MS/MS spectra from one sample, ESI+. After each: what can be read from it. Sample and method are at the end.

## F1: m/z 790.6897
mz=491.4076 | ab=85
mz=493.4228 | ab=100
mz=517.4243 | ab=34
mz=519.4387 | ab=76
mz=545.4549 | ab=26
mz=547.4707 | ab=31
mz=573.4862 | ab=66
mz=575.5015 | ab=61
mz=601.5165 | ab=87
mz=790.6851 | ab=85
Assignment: [M+NH4]+ of TG 46:3, C49H88O6 (rule-based lipid annotation). Sum composition; the individual chains are not resolved. Elutes at 9.7 min.
Fragment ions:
790.6851 = C49H92NO6+ (precursor)
601.5165 = C39H69O4+
575.5015 = C37H67O4+
573.4862 = C37H65O4+
547.4707 = C35H63O4+
545.4549 = C35H61O4+
519.4387 = C33H59O4+
517.4243 = C33H57O4+
493.4228 = C31H57O4+
491.4076 = C31H55O4+

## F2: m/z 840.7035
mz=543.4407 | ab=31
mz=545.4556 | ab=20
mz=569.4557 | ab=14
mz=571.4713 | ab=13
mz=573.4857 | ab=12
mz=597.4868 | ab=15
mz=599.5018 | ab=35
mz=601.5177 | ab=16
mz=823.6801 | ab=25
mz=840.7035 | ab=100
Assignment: triacylglycerol; TG 50:6; C53H90O6; [M+NH4]+. Sum composition; the individual chains are not resolved. Elutes at 9.6 min.
Fragment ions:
840.7035 = C53H94NO6+ (precursor)
823.6801 = C53H91O6+
601.5177 = C39H69O4+
599.5018 = C39H67O4+
597.4868 = C39H65O4+
573.4857 = C37H65O4+
571.4713 = C37H63O4+
569.4557 = C37H61O4+
545.4556 = C35H61O4+
543.4407 = C35H59O4+

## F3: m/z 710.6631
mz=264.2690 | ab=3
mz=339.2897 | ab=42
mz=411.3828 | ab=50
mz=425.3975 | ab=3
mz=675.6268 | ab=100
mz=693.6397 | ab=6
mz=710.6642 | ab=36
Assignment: Head-group and chain ions give diacylglycerol: DG 18:1_23:0, C44H84O5, [M+NH4]+. Elutes at 9.5 min.
Fragment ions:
710.6642 = C44H88NO5+ (precursor)
693.6397 = C44H85O5+
675.6268 = C44H83O4+
411.3828 = C26H51O3+
339.2897 = C21H39O3+

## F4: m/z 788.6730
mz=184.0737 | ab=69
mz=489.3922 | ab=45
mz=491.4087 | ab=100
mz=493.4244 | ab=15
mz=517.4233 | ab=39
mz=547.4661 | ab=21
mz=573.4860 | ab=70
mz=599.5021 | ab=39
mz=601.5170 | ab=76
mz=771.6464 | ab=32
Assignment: Lipid: TG 46:4 (C49H86O6, [M+NH4]+). Sum composition; the individual chains are not resolved. Elutes at 9.5 min.
Fragment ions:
771.6464 = C49H87O6+
601.5170 = C39H69O4+
599.5021 = C39H67O4+
573.4860 = C37H65O4+
517.4233 = C33H57O4+
493.4244 = C31H57O4+
491.4087 = C31H55O4+
489.3922 = C31H53O4+

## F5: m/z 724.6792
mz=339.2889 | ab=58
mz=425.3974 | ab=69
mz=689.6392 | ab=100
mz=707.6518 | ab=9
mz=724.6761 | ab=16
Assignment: diacylglycerol; DG 18:1_24:0; C45H86O5; [M+NH4]+. Elutes at 9.7 min.
Fragment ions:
724.6761 = C45H90NO5+ (precursor)
707.6518 = C45H87O5+
425.3974 = C27H53O3+
339.2889 = C21H39O3+

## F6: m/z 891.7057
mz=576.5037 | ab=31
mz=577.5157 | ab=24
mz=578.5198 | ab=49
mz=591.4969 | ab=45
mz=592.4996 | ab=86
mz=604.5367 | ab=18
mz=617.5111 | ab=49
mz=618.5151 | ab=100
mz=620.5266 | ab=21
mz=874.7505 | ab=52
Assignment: No confident match or formula. Elutes at 9.6 min.

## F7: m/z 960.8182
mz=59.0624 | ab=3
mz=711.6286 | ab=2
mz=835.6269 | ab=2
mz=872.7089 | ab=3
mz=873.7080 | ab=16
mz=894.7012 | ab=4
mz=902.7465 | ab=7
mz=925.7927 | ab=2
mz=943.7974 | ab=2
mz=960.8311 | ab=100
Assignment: No confident match or formula. Elutes at 9.6 min.

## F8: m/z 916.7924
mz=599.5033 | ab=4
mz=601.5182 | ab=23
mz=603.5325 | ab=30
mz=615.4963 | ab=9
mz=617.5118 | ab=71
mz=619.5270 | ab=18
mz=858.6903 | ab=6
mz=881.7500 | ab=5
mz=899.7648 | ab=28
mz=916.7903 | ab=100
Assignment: C57H106NO7+; most likely C57H102O7 as [M+NH4]+. No structure assigned. Class: Glycerolipids. Estimated probability 0.99. Elutes at 9.7 min.
Fragment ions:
916.7903 = C57H106NO7+ (precursor)
899.7648 = C57H103O7+
619.5270 = C39H71O5+
617.5118 = C39H69O5+
615.4963 = C39H67O5+
603.5325 = C39H71O4+
601.5182 = C39H69O4+
599.5033 = C39H67O4+

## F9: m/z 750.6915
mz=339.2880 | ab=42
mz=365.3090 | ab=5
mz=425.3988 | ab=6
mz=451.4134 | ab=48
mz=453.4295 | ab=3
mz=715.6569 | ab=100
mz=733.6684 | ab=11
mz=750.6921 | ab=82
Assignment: diacylglycerol; DG 18:1_26:1; C47H88O5; [M+NH4]+. Elutes at 9.7 min.
Fragment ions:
750.6921 = C47H92NO5+ (precursor)
733.6684 = C47H89O5+
715.6569 = C47H87O4+
451.4134 = C29H55O3+
425.3988 = C27H53O3+
339.2880 = C21H39O3+

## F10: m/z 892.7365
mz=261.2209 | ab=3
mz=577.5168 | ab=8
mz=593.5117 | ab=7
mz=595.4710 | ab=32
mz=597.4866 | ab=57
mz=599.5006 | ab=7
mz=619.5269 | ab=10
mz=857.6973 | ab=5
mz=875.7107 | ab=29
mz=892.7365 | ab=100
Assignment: Level 3: TG 54:8 | C57H94O6 | [M+NH4]+. Elutes at 9.7 min.
Fragment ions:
892.7365 = C57H98NO6+ (precursor)
875.7107 = C57H95O6+
857.6973 = C57H93O5+
619.5269 = C39H71O5+
599.5006 = C39H67O4+
597.4866 = C39H65O4+
595.4710 = C39H63O4+
593.5117 = C37H69O5+
577.5168 = C37H69O4+
261.2209 = C18H29O+

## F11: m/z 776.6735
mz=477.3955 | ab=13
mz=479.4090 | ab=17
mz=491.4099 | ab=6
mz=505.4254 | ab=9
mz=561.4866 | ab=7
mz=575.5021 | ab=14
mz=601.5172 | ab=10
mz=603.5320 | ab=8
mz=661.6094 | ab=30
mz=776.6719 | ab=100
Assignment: Lipid: TG 45:3 (C48H86O6, [M+NH4]+). Only the total of carbons and double bonds is known. Elutes at 9.5 min.
Fragment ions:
776.6719 = C48H90NO6+ (precursor)
661.6094 = C43H81O4+
603.5320 = C39H71O4+
601.5172 = C39H69O4+
575.5021 = C37H67O4+
561.4866 = C36H65O4+
505.4254 = C32H57O4+
491.4099 = C31H55O4+
479.4090 = C30H55O4+
477.3955 = C30H53O4+

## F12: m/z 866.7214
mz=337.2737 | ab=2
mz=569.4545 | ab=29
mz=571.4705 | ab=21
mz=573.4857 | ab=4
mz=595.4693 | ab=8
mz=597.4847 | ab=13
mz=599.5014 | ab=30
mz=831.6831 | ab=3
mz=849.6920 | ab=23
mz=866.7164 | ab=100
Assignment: [M+NH4]+ of TG 52:7, C55H92O6 (rule-based lipid annotation). Sum composition; the individual chains are not resolved. Elutes at 9.7 min.
Fragment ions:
866.7164 = C55H96NO6+ (precursor)
849.6920 = C55H93O6+
831.6831 = C55H91O5+
599.5014 = C39H67O4+
597.4847 = C39H65O4+
595.4693 = C39H63O4+
573.4857 = C37H65O4+
571.4705 = C37H63O4+
569.4545 = C37H61O4+
337.2737 = C21H37O3+

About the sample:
Sample origin: Mus musculus
Study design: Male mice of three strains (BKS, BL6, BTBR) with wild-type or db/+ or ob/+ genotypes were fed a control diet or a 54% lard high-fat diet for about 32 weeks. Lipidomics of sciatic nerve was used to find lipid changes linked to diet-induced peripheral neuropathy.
Time: 36 weeks of age
Treatment: high-fat diet (54% kcal lard)
Genotype: db/+ heterozygote
Method: QTOF positive mode
Material: sciatic nerve
Strain: BKS (C57BLKS/J)
Dataset: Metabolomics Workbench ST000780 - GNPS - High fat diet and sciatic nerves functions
